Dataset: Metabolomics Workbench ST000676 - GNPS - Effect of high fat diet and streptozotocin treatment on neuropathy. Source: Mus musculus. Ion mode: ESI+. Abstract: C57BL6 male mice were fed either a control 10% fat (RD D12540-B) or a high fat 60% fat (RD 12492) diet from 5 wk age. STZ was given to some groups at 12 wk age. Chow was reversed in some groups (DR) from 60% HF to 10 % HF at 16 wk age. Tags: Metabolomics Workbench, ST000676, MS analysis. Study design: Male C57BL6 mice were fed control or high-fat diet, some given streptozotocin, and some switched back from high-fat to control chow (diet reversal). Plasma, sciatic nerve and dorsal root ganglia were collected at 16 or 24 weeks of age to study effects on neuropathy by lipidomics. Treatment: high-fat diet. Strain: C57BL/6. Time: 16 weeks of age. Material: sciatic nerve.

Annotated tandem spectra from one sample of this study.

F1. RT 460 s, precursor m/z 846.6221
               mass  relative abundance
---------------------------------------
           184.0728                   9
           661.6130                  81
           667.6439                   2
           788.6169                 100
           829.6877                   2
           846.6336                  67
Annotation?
phosphatidylserine; PS 40:1; C46H88NO10P; [M+H]+.
Peak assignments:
- 788.6169 = C44H87NO8P+ (loss of C2H2O2)
- 661.6130 = C43H81O4+

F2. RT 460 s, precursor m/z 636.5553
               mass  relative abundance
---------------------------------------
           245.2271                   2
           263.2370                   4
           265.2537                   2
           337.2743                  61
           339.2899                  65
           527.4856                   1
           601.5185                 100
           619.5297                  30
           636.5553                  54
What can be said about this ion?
Fragments are those of a diacylglycerol. Mass fits DG 18:1_18:2, C39H70O5, as [M+NH4]+. Chain lengths come from the fragments; sn-positions and double-bond positions are open.
Peak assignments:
- 636.5553 = C39H74NO5+ (precursor)
- 619.5297 = C39H71O5+ (loss of NH3)
- 601.5185 = C39H69O4+ (loss of H2O + NH3)
- 339.2899 = C21H39O3+
- 337.2743 = C21H37O3+

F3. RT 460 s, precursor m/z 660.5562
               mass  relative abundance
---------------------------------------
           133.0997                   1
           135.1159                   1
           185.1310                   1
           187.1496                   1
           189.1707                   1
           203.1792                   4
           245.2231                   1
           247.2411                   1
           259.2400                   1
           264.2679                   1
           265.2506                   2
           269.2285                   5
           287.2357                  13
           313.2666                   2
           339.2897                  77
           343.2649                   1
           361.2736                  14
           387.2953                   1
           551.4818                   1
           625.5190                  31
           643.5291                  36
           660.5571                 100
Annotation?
Fragments are those of a diacylglycerol. Mass fits DG 18:1_20:4, C41H70O5, as [M+NH4]+. Double-bond positions are not determined.
Peak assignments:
- 660.5571 = C41H74NO5+ (precursor)
- 643.5291 = C41H71O5+ (loss of NH3)
- 625.5190 = C41H69O4+ (loss of H2O + NH3)
- 361.2736 = C23H37O3+
- 339.2897 = C21H39O3+
- 287.2357 = C20H31O+
- 203.1792 = C15H23+

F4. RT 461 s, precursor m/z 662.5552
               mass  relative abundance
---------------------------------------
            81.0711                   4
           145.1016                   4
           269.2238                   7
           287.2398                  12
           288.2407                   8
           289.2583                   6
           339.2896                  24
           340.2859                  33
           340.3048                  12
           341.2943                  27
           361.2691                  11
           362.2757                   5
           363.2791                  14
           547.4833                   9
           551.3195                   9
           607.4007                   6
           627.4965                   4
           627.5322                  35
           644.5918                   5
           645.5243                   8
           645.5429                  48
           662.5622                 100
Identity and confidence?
No confident match or formula.

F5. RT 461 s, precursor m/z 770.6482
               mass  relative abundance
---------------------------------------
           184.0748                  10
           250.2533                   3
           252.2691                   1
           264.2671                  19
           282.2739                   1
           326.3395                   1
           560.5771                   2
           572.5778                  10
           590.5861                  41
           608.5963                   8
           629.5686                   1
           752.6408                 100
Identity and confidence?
C45H88NO8+; most likely C45H87NO8 as [M+H]+. No structure assigned. Estimated probability 0.99.
Peak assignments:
- 752.6408 = C45H86NO7+ (loss of H2O)
- 608.5963 = C39H78NO3+
- 590.5861 = C39H76NO2+
- 572.5778 = C39H74NO+
- 264.2671 = C18H34N+
- 184.0748 = C12H10NO+

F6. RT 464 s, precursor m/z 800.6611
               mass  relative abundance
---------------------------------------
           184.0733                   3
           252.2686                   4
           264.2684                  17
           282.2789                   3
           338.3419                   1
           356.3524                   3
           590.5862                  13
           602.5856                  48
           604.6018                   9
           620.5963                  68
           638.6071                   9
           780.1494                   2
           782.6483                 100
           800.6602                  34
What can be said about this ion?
C46H90NO9+; most likely C46H89NO9 as [M+H]+. No structure assigned. Likely class: Fatty Acyls. Estimated probability 1.00.
Peak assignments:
- 800.6602 = C46H90NO9+ (precursor)
- 782.6483 = C46H88NO8+ (loss of H2O)
- 638.6071 = C40H80NO4+
- 620.5963 = C40H78NO3+
- 604.6018 = C40H78NO2+
- 602.5856 = C40H76NO2+
- 590.5862 = C39H76NO2+
- 264.2684 = C18H34N+
- 252.2686 = C17H34N+

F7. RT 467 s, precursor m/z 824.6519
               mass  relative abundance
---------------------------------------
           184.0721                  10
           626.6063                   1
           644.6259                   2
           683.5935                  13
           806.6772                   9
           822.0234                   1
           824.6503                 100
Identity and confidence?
ether phosphatidylcholine; PC O-40:4; C48H90NO7P; [M+H]+. Sum composition; the individual chains are not resolved.
Peak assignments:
- 824.6503 = C48H91NO7P+ (precursor)
- 683.5935 = C45H79O4+
- 626.6063 = C39H80NO4+
- 184.0721 = C5H15NO4P+

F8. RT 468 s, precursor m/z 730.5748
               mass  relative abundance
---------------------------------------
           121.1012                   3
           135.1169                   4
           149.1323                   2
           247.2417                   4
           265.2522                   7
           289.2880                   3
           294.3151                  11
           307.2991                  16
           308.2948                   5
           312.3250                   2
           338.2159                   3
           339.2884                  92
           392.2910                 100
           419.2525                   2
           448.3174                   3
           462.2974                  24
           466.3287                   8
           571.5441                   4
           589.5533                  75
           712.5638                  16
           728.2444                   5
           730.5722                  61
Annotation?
C41H81NO7P+; most likely C41H80NO7P as [M+H]+. No structure assigned. Likely class: Glycerophospholipids. Estimated probability 0.99.
Peak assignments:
- 730.5722 = C41H81NO7P+ (precursor)
- 712.5638 = C41H79NO6P+ (loss of H2O)
- 589.5533 = C39H73O3+
- 466.3287 = C23H49NO6P+
- 462.2974 = C23H45NO6P+
- 392.2910 = C20H43NO4P+
- 339.2884 = C21H39O3+
- 308.2948 = C20H38NO+
- 307.2991 = C21H39O+
- 294.3151 = C20H40N+
- 265.2522 = C18H33O+

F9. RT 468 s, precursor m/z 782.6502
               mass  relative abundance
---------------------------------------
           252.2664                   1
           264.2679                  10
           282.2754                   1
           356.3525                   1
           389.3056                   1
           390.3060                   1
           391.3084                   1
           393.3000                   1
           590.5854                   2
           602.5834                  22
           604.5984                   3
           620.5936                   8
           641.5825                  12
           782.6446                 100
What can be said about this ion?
Head-group and chain ions give hexosylceramide: HexCer 18:1;O2/22:1, C46H87NO8, [M+H]+. Double-bond positions are not determined.
Peak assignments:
- 782.6446 = C46H88NO8+ (precursor)
- 641.5825 = C43H77O3+
- 620.5936 = C40H78NO3+
- 604.5984 = C40H78NO2+
- 602.5834 = C40H76NO2+
- 590.5854 = C39H76NO2+
- 356.3525 = C22H46NO2+
- 264.2679 = C18H34N+

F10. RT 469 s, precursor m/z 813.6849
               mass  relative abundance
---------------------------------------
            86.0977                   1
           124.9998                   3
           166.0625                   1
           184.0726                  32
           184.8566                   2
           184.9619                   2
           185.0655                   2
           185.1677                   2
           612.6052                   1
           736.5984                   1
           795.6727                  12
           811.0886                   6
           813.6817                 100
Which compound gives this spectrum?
[M+H]+ of SM 42:2;O2, C47H93N2O6P (rule-based lipid annotation). Sum composition; the individual chains are not resolved.
Peak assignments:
- 813.6817 = C47H94N2O6P+ (precursor)
- 795.6727 = C47H92N2O5P+ (loss of H2O)
- 184.0726 = C5H15NO4P+
- 124.9998 = C2H6O4P+

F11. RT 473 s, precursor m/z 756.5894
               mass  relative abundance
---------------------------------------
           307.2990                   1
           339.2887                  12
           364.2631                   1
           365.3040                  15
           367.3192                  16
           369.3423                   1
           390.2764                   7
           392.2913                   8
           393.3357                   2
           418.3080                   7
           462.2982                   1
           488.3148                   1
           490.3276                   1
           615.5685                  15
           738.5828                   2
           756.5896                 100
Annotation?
C43H83NO7P+; most likely C43H82NO7P as [M+H]+. No structure assigned. Likely class: Glycerophospholipids. Estimated probability 0.99.
Peak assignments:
- 756.5896 = C43H83NO7P+ (precursor)
- 615.5685 = C41H75O3+
- 490.3276 = C25H49NO6P+
- 488.3148 = C25H47NO6P+
- 462.2982 = C23H45NO6P+
- 418.3080 = C22H45NO4P+
- 393.3357 = C25H45O3+
- 392.2913 = C20H43NO4P+
- 367.3192 = C23H43O3+
- 365.3040 = C23H41O3+
- 364.2631 = C25H34NO+
- 339.2887 = C21H39O3+

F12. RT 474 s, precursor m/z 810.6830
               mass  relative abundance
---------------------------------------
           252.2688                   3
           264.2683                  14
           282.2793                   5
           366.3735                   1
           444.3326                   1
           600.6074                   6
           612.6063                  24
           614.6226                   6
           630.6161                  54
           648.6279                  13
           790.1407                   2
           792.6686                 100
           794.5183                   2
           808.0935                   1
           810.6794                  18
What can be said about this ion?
Composition C48H92NO8+; not identified further. Estimated probability 1.00.
Peak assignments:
- 810.6794 = C48H92NO8+ (precursor)
- 792.6686 = C48H90NO7+ (loss of H2O)
- 648.6279 = C42H82NO3+
- 630.6161 = C42H80NO2+
- 614.6226 = C42H80NO+
- 612.6063 = C42H78NO+
- 600.6074 = C41H78NO+
- 282.2793 = C18H36NO+
- 264.2683 = C18H34N+
